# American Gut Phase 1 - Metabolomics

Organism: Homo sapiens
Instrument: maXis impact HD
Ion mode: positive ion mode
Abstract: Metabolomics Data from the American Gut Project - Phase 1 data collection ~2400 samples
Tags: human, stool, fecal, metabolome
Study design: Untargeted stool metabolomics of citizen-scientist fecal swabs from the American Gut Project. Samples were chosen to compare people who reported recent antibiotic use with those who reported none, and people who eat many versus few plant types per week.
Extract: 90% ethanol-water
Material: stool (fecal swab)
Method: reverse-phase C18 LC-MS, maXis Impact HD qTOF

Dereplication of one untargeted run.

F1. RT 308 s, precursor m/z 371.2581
133.1013, 12 <C10H13+>
145.1013, 31 <C11H13+>
147.1166, 24 <C11H15+>
161.1346, 10
199.1496, 12
325.2528, 77 <C23H33O+ (loss of CH2O2)>
326.2617, 30 <C23H34O+•>
335.2330, 13
353.2471, 23 <C24H33O2+ (loss of H2O)>
371.2572, 100 <precursor>
-> Ion formula C24H35O3+; adduct and structure open. Estimated probability 1.00.
Candidates for C24H34O3 [M+H]+, with the chance of each: CC(CCC(=O)O)C1CCC2C3C=CC4C=CCCC4(C)C3CC(=O)C12C (in silico) 0.10; 3-Oxo-5beta-chola-8(14),11-dien-24-oic Acid, CC(CCC(=O)O)C1CCC2=C3CCC4CC(=O)CCC4(C)C3C=CC21C 0.04; something else 0.86

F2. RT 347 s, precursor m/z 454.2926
282.2821, 10
313.2726, 100 <C19H37O3+ (loss of C2H8NO4P)>
314.2775, 18
315.2817, 9
339.1427, 9
393.2487, 9
436.2816, 28 <C21H43NO6P+ (loss of H2O)>
451.2390, 7
452.2301, 9
454.2897, 66 <precursor>
-> Fragments are those of a lysophosphatidylethanolamine. Mass fits LPE 16:0, C21H44NO7P, as [M+H]+.

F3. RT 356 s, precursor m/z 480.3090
119.0790, 11
121.0968, 10
241.0660, 10
339.2909, 100
340.2900, 29
419.2549, 17 <C21H40O6P+ (loss of C2H7NO)>
445.2929, 12
450.1604, 10
462.3152, 14
480.3144, 65
-> Fragments are those of a lysophosphatidylethanolamine. Mass fits LPE 18:1, C23H46NO7P, as [M+H]+.

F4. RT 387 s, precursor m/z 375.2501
95.0835, 2
179.1796, 10 <C13H23+ (loss of C8H13NaO4)>
207.0186, 2
219.1721, 3 <C13H24NaO+ (loss of C8H12O3)>
226.9837, 1
227.1943, 3
255.2238, 2
299.2177, 2 <C15H32NaO4+ (loss of C6H4)>
321.1685, 2
375.2502, 100 <precursor>
-> Lipid MG 18:3 (C21H36O4, [M+Na]+); chains and positions are not fixed. This ion alone may not settle the call. Estimated probability 0.91.

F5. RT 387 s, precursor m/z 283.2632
83.0858, 38 <C6H11+>
85.1024, 36
97.1004, 52 <C7H13+ (loss of C11H22O2)>
135.1167, 47 <C10H15+ (loss of C8H20O2)>
149.1319, 46 <C11H17+ (loss of C7H18O2)>
163.1493, 35
167.1443, 42
181.1583, 44 <C12H21O+ (loss of C6H14O)>
247.2428, 87 <C18H31+ (loss of 2 H2O)>
265.2505, 100 <C18H33O+ (loss of H2O)>
-> Ion formula C18H35O2+; adduct and structure open. Estimated probability 1.00.
